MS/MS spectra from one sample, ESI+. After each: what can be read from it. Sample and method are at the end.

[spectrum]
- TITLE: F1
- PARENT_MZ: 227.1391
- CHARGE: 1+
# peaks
227.1391(1.000) = C11H19N2O3+ (precursor)
86.0972(0.427) = C5H12N+
86.0609(0.146) = C4H8NO+
114.0554(0.069) = C5H8NO2+
181.1339(0.056) = C10H17N2O+
199.1445(0.053) = C10H19N2O2+
85.0292(0.047) = C4H5O2+
153.1387(0.033) = C9H17N2+
87.1005(0.024)
198.0512(0.024)
Likely formula C11H18N2O3 ([M+H]+, ion C11H19N2O3+). Likely class: Carboxylic acids and derivatives. tR 3.1 min.
Ranked candidates for C11H18N2O3 [M+H]+: CCC(C)C1NC(=O)C2C(O)CCN2C1=O, p=0.10; CCC(C)C1NC(=O)C2CCC(O)N2C1=O, p=0.03; none of these, p=0.87

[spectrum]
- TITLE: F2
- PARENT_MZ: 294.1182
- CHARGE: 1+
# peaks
143.0706(1.000)
117.0550(0.382) = C5H9O3+
73.0658(0.270) = C4H9O+
120.0813(0.234)
189.0761(0.232) = C8H13O5+
166.0863(0.173) = C9H12NO2+
101.0605(0.144) = C5H9O2+
243.0865(0.111)
121.0289(0.108) = C7H5O2+
201.0760(0.083) = C9H13O5+
Ion formula C11H20NO8+; adduct and structure open. tR 3.1 min.

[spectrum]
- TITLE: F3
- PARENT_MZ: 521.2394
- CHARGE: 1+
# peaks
261.1234(1.000) = C14H17N2O3+
262.1266(0.158)
120.0812(0.130) = C8H10N+
86.0609(0.111) = C4H8NO+
233.1293(0.039)
333.0528(0.037)
191.0822(0.026)
291.0750(0.024)
307.0472(0.022)
290.0449(0.020)
Ion formula C28H33N4O6+; adduct and structure open. tR 3.1 min.

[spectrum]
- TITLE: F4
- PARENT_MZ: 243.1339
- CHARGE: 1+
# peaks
86.0972(1.000) = C5H12N+
132.1024(0.920) = C6H14NO2+
84.0452(0.686) = C4H6NO+
197.1289(0.652) = C10H17N2O2+
117.0551(0.206) = C5H9O3+
172.0605(0.164) = C7H10NO4+
111.0446(0.121) = C6H7O2+
129.0553(0.109) = C6H9O3+
101.0241(0.095) = C4H5O3+
73.0658(0.092) = C4H9O+
Ion formula C11H19N2O4+; adduct and structure open. tR 3.1 min.

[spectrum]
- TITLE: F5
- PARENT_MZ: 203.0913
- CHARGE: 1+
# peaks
101.0241(1.000) = C4H5O3+
129.0551(0.998) = C6H9O3+
73.0658(0.891) = C4H9O+
85.0292(0.779) = C4H5O2+
111.0445(0.333) = C6H7O2+
101.0604(0.237) = C5H9O2+
203.0923(0.236) = C9H15O5+ (precursor)
131.0343(0.218) = C5H7O4+
201.1119(0.201)
161.0710(0.194)
Ion formula C9H15O5+; adduct and structure open. tR 3.1 min.

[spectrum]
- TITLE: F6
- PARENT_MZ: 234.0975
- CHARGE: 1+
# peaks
129.0552(1.000) = C6H9O3+
171.0654(0.257) = C8H11O4+
143.0706(0.232)
111.0446(0.216) = C6H7O2+
73.0658(0.109) = C4H9O+
189.0761(0.082) = C8H13O5+
130.0584(0.075)
101.0604(0.045) = C5H9O2+
67.0553(0.042) = C5H7+
217.0709(0.035)
Likely formula C9H12O6 ([M+NH4]+, ion C9H16NO6+). tR 3.1 min.

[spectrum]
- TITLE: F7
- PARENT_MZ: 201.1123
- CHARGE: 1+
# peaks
129.0551(1.000) = C6H9O3+
111.0445(0.479) = C6H7O2+
141.0912(0.459) = C8H13O2+
201.1134(0.380)
73.0658(0.347) = C4H9O+
101.0604(0.285) = C5H9O2+
101.0240(0.277) = C4H5O3+
139.0757(0.214) = C8H11O2+
83.0499(0.192) = C5H7O+
85.0292(0.123) = C4H5O2+
Ion formula C10H17O4+; adduct and structure open. tR 3.1 min.

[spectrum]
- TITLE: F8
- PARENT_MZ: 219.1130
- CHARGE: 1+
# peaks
160.0758(1.000) = C10H10NO+
159.0918(0.939) = C10H11N2+
177.1025(0.798) = C10H13N2O+
201.1023(0.284) = C12H13N2O+
219.1130(0.234) = C12H15N2O2+ (precursor)
174.0585(0.163)
161.0793(0.121)
103.0396(0.115)
178.1061(0.090)
129.0551(0.086)
Likely formula C12H14N2O2 ([M+H]+, ion C12H15N2O2+). tR 3.2 min.

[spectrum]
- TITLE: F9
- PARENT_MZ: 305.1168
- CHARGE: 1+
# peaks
259.1113(1.000) = C11H19N2O3S+
115.0758(0.624) = C6H11O2+
213.1059(0.514) = C10H17N2OS+
86.0972(0.266) = C5H12N+
146.0273(0.260) = C5H8NO2S+
132.1023(0.246) = C6H14NO2+
172.0793(0.214) = C8H14NOS+
73.0658(0.186) = C4H9O+
143.0706(0.169)
117.0551(0.156) = C5H9O3+
Likely formula C12H20N2O5S ([M+H]+, ion C12H21N2O5S+). Likely class: Carboxylic acids and derivatives. tR 3.3 min.

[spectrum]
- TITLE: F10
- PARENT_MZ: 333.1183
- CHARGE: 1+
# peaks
117.0551(1.000) = C5H9O3+
99.0449(0.342) = C5H7O2+
243.0865(0.303) = C11H15O6+
145.0498(0.215) = C6H9O4+
201.0762(0.186) = C9H13O5+
73.0658(0.150) = C4H9O+
57.0346(0.146) = C3H5O+
71.0502(0.138) = C4H7O+
175.0604(0.103) = C7H11O5+
101.0241(0.098) = C4H5O3+
Ion C14H21O9+; neutral C14H20O9, RDBE 5; structure open. tR 3.4 min.

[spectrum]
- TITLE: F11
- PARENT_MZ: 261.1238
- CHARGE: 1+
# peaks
120.0813(1.000) = C8H10N+
261.1234(0.841) = C14H17N2O3+ (precursor)
86.0609(0.361) = C4H8NO+
114.0554(0.143) = C5H8NO2+
221.0333(0.125)
125.0239(0.124) = C6H5O3+
117.0551(0.122) = C5H9O3+
73.0658(0.117) = C4H9O+
203.0231(0.115)
233.1285(0.088) = C13H17N2O2+
Likely formula C14H16N2O3 ([M+H]+, ion C14H17N2O3+). Likely class: Carboxylic acids and derivatives. tR 3.4 min.
Ranked candidates for C14H16N2O3 [M+H]+: cyclo(Phe-4-Hyp), O=C1C(Cc2ccccc2)N=C(O)C2CC(O)CN12, p=0.21; cyclo(-L-Phe-D-6-Hyp), O=C1C(Cc2ccccc2)N=C(O)C2(O)CCCN12, p=0.16; none of these, p=0.63

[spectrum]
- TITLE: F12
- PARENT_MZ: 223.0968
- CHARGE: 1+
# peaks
121.0653(1.000) = C8H9O+
75.0451(0.443) = C3H7O2+
123.0445(0.339) = C7H7O2+
57.0346(0.268) = C3H5O+
121.0289(0.244) = C7H5O2+
223.0962(0.244) = C12H15O4+ (precursor)
103.0549(0.237) = C8H7+
115.0758(0.204) = C6H11O2+
131.0496(0.167) = C9H7O+
103.0398(0.131) = C4H7O3+
Likely formula C12H14O4 ([M+H]+, ion C12H15O4+). tR 3.5 min.
Ranked candidates for C12H14O4 [M+H]+: CCC(=O)OCC1COc2ccccc2O1 (in silico), p=0.07; 2-[[2-(oxiran-2-ylmethoxy)phenoxy]methyl]oxirane, c1ccc(OCC2CO2)c(OCC2CO2)c1, p=0.05; none of these, p=0.88

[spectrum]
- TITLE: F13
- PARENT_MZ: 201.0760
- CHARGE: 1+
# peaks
139.0757(1.000) = C8H11O2+
129.0552(0.961) = C6H9O3+
101.0605(0.878) = C5H9O2+
73.0658(0.877) = C4H9O+
99.0449(0.837) = C5H7O2+
101.0241(0.722) = C4H5O3+
111.0446(0.440) = C6H7O2+
109.0290(0.424) = C6H5O2+
199.0973(0.224)
83.0500(0.217) = C5H7O+
Ion formula probably C9H13O5+. tR 3.6 min.

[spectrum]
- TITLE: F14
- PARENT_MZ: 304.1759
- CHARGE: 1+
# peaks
143.0707(1.000)
73.0658(0.700) = C4H9O+
259.1113(0.551)
115.0759(0.525) = C6H11O2+
117.0551(0.519) = C5H9O3+
113.0603(0.510) = C6H9O2+
101.0605(0.426) = C5H9O2+
86.0973(0.419)
87.0450(0.365) = C4H7O2+
245.1075(0.324)
Ion formula C14H26NO6+; adduct and structure open. tR 3.6 min.

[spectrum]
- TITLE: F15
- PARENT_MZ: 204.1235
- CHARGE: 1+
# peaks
158.1178(1.000) = C8H16NO2+
86.0973(0.466) = C5H12N+
101.0241(0.232) = C4H5O3+
129.0552(0.150) = C6H9O3+
73.0658(0.131) = C4H9O+
85.0293(0.113) = C4H5O2+
159.1213(0.096)
57.0346(0.064) = C3H5O+
89.0606(0.057) = C4H9O2+
132.1024(0.049) = C6H14NO2+
Ion formula C9H18NO4+; adduct and structure open. tR 3.6 min.

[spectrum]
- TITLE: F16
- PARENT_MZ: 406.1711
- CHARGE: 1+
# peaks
117.0551(1.000) = C5H9O3+
115.0759(0.729) = C6H11O2+
171.0657(0.625) = C8H11O4+
100.1128(0.497) = C6H14N+
151.0390(0.414) = C8H7O3+
129.0549(0.398) = C6H9O3+
73.0658(0.364) = C4H9O+
101.0606(0.345) = C5H9O2+
268.0605(0.322)
107.0497(0.319) = C7H7O+
Ion formula probably C17H28NO10+. tR 3.8 min.

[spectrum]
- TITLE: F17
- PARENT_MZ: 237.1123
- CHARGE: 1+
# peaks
73.0658(1.000) = C4H9O+
179.0706(0.758) = C10H11O3+
107.0498(0.575) = C7H7O+
137.0602(0.565) = C8H9O2+
178.0326(0.420)
131.0708(0.374) = C6H11O3+
123.0810(0.288) = C8H11O+
237.1117(0.271) = C13H17O4+ (precursor)
119.0494(0.243) = C8H7O+
195.0591(0.229)
Likely formula C13H16O4 ([M+H]+, ion C13H17O4+). tR 3.8 min.

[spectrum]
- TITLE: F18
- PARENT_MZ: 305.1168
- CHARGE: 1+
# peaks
259.1113(1.000) = C11H19N2O3S+
213.1059(0.398) = C10H17N2OS+
132.1024(0.307) = C6H14NO2+
146.0274(0.298) = C5H8NO2S+
143.0707(0.277)
86.0973(0.274) = C5H12N+
172.0793(0.215) = C8H14NOS+
115.0759(0.169) = C6H11O2+
260.1142(0.159)
117.0551(0.130) = C5H9O3+
Likely formula C12H20N2O5S ([M+H]+, ion C12H21N2O5S+). tR 3.8 min.

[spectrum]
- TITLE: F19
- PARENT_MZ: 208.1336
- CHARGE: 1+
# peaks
105.0706(1.000) = C8H9+
148.0759(0.177) = C9H10NO+
86.0609(0.170) = C4H8NO+
107.0498(0.163) = C7H7O+
114.0554(0.158) = C5H8NO2+
208.1333(0.112) = C12H18NO2+ (precursor)
106.0738(0.089)
120.0813(0.086) = C8H10N+
135.0809(0.035)
135.0446(0.034)
Ion formula C12H18NO2+; adduct and structure open. tR 4.0 min.

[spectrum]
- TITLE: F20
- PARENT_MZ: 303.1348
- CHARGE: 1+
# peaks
261.1235(1.000) = C14H17N2O3+
120.0813(0.720) = C8H10N+
215.1183(0.434) = C13H15N2O+
68.0505(0.227) = C4H6N+
187.1234(0.182) = C12H15N2+
262.1267(0.168)
86.0609(0.155) = C4H8NO+
243.1129(0.125) = C14H15N2O2+
216.1216(0.072)
121.0847(0.066)
Likely formula C16H18N2O4 ([M+H]+, ion C16H19N2O4+). tR 4.1 min.

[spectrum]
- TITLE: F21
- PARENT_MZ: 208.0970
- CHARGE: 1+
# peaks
120.0813(1.000) = C8H10N+ phenylalanine immonium
166.0864(0.431) = C9H12NO2+
162.0914(0.168) = C10H12NO+
121.0846(0.098)
167.0898(0.048)
149.0599(0.023) = C9H9O2+ from *C(Cc1ccccc1)C(=O)O
N-acetylphenylalanine, C11H13NO3, [M+H]+, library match (level 2). SMILES CC(=O)NC(Cc1ccccc1)C(=O)O. tR 4.2 min.

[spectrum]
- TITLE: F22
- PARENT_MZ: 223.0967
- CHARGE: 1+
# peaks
181.0862(1.000) = C10H13O3+
139.0757(0.427) = C8H11O2+
135.0809(0.268) = C9H11O+
163.0755(0.140) = C10H11O2+
182.0897(0.123)
109.0289(0.066) = C6H5O2+
140.0790(0.037)
83.0500(0.035)
107.0862(0.032)
115.0758(0.028)
Likely formula C12H14O4 ([M+H]+, ion C12H15O4+). tR 4.3 min.

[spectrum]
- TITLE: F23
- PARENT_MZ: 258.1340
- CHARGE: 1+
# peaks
181.0863(1.000) = C10H13O3+
223.0965(0.144) = C12H15O4+
182.0898(0.127)
163.0755(0.118) = C10H11O2+
135.0809(0.107) = C9H11O+
87.0449(0.107) = C4H7O2+
139.0758(0.107) = C8H11O2+
86.0972(0.080)
240.0655(0.066)
101.0604(0.058) = C5H9O2+
Likely formula C12H16O5 ([M+NH4]+, ion C12H20NO5+). tR 4.3 min.

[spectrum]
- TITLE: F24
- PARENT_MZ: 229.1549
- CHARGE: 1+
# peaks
101.0605(1.000) = C5H9O2+
86.0972(0.913) = C5H12N+
129.1028(0.630) = C6H13N2O+
73.0658(0.501) = C4H9O+
229.1573(0.410) = C11H21N2O3+ (precursor)
85.0292(0.324) = C4H5O2+
132.1024(0.274) = C6H14NO2+
227.1394(0.273)
86.0609(0.248) = C4H8NO+
87.0449(0.238) = C4H7O2+
Ion formula C11H21N2O3+; adduct and structure open. This ion alone may not settle the call. tR 4.3 min.

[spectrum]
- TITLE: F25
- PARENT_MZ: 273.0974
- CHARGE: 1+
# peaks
101.0241(1.000) = C4H5O3+
73.0658(0.644) = C4H9O+
129.0551(0.376) = C6H9O3+
101.0604(0.352) = C5H9O2+
199.0605(0.164) = C9H11O5+
155.0703(0.149) = C8H11O3+
89.0242(0.107) = C3H5O3+
201.0761(0.105) = C9H13O5+
117.0551(0.101) = C5H9O3+
145.0499(0.094) = C6H9O4+
Ion formula C12H17O7+; adduct and structure open. tR 4.4 min.

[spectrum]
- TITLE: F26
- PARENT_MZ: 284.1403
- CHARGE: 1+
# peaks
130.0657(1.000) = C9H8N+
284.1396(0.117) = C16H18N3O2+ (precursor)
131.0691(0.100)
170.0603(0.096) = C11H8NO+
115.0758(0.094)
132.0812(0.062) = C9H10N+
171.0265(0.055)
143.0707(0.041)
195.0631(0.036)
178.0324(0.036)
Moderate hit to cyclo(L-Trp-L-Pro), c1ccc2[nH]cc(CC3NC(=O)C4CCCN4C3=O)c2c1; C16H17N3O2 as [M+H]+. The formula is firmer than the structure. tR 4.5 min.

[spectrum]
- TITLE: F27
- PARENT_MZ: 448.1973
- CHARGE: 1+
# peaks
117.0551(1.000) = C5H9O3+
115.0758(0.888) = C6H11O2+
255.1013(0.715) = C16H15O3+
380.1494(0.632) = C22H22NO5+
227.1070(0.573) = C15H15O2+
100.1131(0.550) = C6H14N+
86.0972(0.417) = C5H12N+
261.1485(0.390) = C16H21O3+
73.0658(0.354) = C4H9O+
143.0704(0.346)
Likely formula C23H29NO8 ([M+H]+, ion C23H30NO8+). tR 4.6 min.

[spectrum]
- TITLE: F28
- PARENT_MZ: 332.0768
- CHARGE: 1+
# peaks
252.0656(1.000) = C15H10NO3+
152.0344(0.729) = C7H6NO3+
314.0661(0.457) = C16H12NO6+
239.0578(0.335) = C14H9NO3+•
224.0706(0.330) = C14H10NO2+
117.0551(0.192)
270.0760(0.188) = C15H12NO4+
253.0688(0.180)
107.0498(0.159) = C7H7O+
73.0658(0.109)
Best formula C16H13NO7 as [M+H]+; not identified further. tR 4.6 min.

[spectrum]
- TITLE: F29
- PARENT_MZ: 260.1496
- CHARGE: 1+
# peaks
115.0758(1.000) = C6H11O2+
86.0609(0.335) = C4H8NO+
73.0658(0.232) = C4H9O+
120.0813(0.172) = C8H10N+
85.0292(0.090) = C4H5O2+
116.0791(0.074)
101.0605(0.060) = C5H9O2+
117.0550(0.051) = C5H9O3+
187.0606(0.051) = C8H11O5+
143.0707(0.048)
Ion formula C12H22NO5+; adduct and structure open. tR 4.6 min.

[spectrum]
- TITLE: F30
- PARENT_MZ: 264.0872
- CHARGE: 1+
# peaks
120.0813(1.000) = C8H10N+
121.0653(0.613) = C8H9O+
218.0815(0.430) = C12H12NO3+
143.0707(0.325)
131.0860(0.187) = C10H11+
115.0758(0.157)
73.0658(0.155) = C4H9O+
144.0447(0.128) = C9H6NO+
246.0943(0.128)
178.0324(0.123)
Likely formula C13H13NO5 ([M+H]+, ion C13H14NO5+). tR 4.7 min.
Ranked candidates for C13H13NO5 [M+H]+: O=C(O)C=CC(=O)NC(Cc1ccccc1)C(=O)O, p=0.16; none of these, p=0.84

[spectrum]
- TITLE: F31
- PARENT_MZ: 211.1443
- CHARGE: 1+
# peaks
211.1445(1.000) = C11H19N2O2+ (precursor)
183.1496(0.575) = C10H19N2O+
86.0972(0.290) = C5H12N+
70.0662(0.129) = C4H8N+
139.0393(0.111)
141.1025(0.107) = C7H13N2O+
155.1543(0.094) = C9H19N2+
111.0446(0.073) = C6H7O2+
184.1530(0.072)
84.0816(0.071) = C5H10N+
Likely formula C11H18N2O2 ([M+H]+, ion C11H19N2O2+). tR 4.7 min.
Ranked candidates for C11H18N2O2 [M+H]+: Cyclo(proline-leucine), CC(C)CC1NC(=O)C2CCCN2C1=O, p=0.45; 3-(2-methylpropylidene)-6-propan-2-ylpiperazine-2,5-dione, CC(C)C=C1NC(=O)C(C(C)C)NC1=O, p=0.16; none of these, p=0.39

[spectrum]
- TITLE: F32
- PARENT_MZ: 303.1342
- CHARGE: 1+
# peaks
120.0813(1.000) = C8H10N+
215.1182(0.633) = C13H15N2O+
68.0505(0.437) = C4H6N+
187.1234(0.283) = C12H15N2+
243.1129(0.104) = C14H15N2O2+
216.1216(0.099)
121.0847(0.086)
303.1344(0.078) = C16H19N2O4+ (precursor)
70.0662(0.073) = C4H8N+
170.0966(0.053) = C12H12N+
Likely formula C16H18N2O4 ([M+H]+, ion C16H19N2O4+). Likely class: Carboxylic acids and derivatives. tR 4.8 min.

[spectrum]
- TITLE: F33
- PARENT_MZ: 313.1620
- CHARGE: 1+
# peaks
313.1620(1.000) = C14H26NaO6+ (precursor)
171.0654(0.206) = C8H11O4+
111.0446(0.204) = C6H7O2+
241.1048(0.109) = C10H18NaO5+
117.0551(0.064) = C5H9O3+
311.1104(0.052)
125.0239(0.050) = C6H5O3+
115.0759(0.046) = C6H11O2+
143.0706(0.045)
73.0658(0.042) = C4H9O+
Likely formula C14H26O6 ([M+Na]+, ion C14H26NaO6+). tR 4.8 min.

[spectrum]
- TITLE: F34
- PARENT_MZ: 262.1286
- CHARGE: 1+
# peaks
129.0552(1.000) = C6H9O3+
111.0446(0.200) = C6H7O2+
199.0969(0.196) = C10H15O4+
130.0584(0.075)
217.1072(0.054) = C10H17O5+
71.0502(0.053) = C4H7O+
120.0814(0.043)
117.0551(0.038)
67.0553(0.036)
101.0605(0.033)
Ion formula probably C11H20NO6+. tR 4.8 min.

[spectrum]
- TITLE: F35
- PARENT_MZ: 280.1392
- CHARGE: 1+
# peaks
117.0551(1.000) = C5H9O3+
245.1021(0.717) = C11H17O6+
129.0551(0.654) = C6H9O3+
101.0241(0.375) = C4H5O3+
168.0633(0.239)
115.0759(0.121) = C6H11O2+
246.1052(0.112)
135.0810(0.085) = C9H11O+
143.0707(0.074)
118.0585(0.064)
Likely formula C11H18O7 ([M+NH4]+, ion C11H22NO7+). tR 4.8 min.

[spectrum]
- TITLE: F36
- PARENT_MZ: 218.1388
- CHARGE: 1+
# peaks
72.0818(1.000) = C4H10N+
87.0449(0.864) = C4H7O2+
172.1334(0.646) = C9H18NO2+
129.0551(0.584) = C6H9O3+
118.0867(0.524) = C5H12NO2+
115.0758(0.422) = C6H11O2+
73.0658(0.356) = C4H9O+
111.0446(0.311) = C6H7O2+
101.0240(0.280) = C4H5O3+
117.0550(0.277) = C5H9O3+
Ion formula C10H20NO4+; adduct and structure open. tR 4.8 min.

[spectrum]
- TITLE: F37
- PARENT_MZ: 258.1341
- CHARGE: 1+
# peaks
181.0862(1.000) = C10H13O3+
159.0653(0.765) = C7H11O4+
101.0605(0.435) = C5H9O2+
115.0758(0.376) = C6H11O2+
115.0394(0.191) = C5H7O3+
73.0658(0.188) = C4H9O+
87.0449(0.177) = C4H7O2+
139.0757(0.167) = C8H11O2+
182.0898(0.123)
163.0754(0.113) = C10H11O2+
Likely formula C12H16O5 ([M+NH4]+, ion C12H20NO5+). tR 4.9 min.

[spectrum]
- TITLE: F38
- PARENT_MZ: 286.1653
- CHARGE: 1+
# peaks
101.0605(1.000) = C5H9O2+
115.0394(0.928) = C5H7O3+
73.0658(0.890) = C4H9O+
87.0449(0.728) = C4H7O2+
155.0704(0.543) = C8H11O3+
181.0863(0.534) = C10H13O3+
83.0500(0.502) = C5H7O+
197.0813(0.447) = C10H13O4+
113.0603(0.326) = C6H9O2+
115.0758(0.318) = C6H11O2+
Precursor ion composition C14H24NO5+; no structure assigned. tR 4.9 min.

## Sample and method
Species: Fusarium fujikuroi
Acquired on: Q Exactive
Study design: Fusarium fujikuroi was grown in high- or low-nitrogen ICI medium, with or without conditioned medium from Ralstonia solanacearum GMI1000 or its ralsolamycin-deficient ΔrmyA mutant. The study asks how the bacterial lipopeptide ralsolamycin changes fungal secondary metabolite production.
Medium: high-nitrogen ICI medium (60 mM NH4NO3)
Material: culture extract
Treatment: unconditioned medium control
Study: Fusarium
Keywords: Co-Culture 10% ICI 100% ICI
Repository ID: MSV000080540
